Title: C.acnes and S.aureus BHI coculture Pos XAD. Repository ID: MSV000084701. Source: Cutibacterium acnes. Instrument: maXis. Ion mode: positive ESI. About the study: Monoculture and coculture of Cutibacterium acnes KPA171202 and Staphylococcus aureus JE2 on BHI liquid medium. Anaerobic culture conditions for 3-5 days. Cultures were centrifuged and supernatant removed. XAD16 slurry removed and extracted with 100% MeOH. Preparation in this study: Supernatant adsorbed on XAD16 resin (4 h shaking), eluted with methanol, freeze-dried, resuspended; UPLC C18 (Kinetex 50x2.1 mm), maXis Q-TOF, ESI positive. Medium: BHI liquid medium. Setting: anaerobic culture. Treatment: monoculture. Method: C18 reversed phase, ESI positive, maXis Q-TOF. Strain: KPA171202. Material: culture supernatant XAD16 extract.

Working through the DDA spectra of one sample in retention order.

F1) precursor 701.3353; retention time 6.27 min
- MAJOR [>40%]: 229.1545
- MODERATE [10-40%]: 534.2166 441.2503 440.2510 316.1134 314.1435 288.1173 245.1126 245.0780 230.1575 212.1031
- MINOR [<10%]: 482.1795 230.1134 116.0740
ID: Formula C37H42F2N8O4 ([M+H]+), rings plus double bonds: 20. No structure assigned.

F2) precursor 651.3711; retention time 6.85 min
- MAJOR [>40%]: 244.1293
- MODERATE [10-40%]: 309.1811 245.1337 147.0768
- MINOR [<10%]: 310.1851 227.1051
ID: The ion is C31H51N6O9+. Confidence 0.95.

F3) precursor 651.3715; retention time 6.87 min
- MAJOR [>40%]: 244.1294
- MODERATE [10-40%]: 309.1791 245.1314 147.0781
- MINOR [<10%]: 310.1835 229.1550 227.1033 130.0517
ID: The ion is C31H51N6O9+. Confidence 0.95.
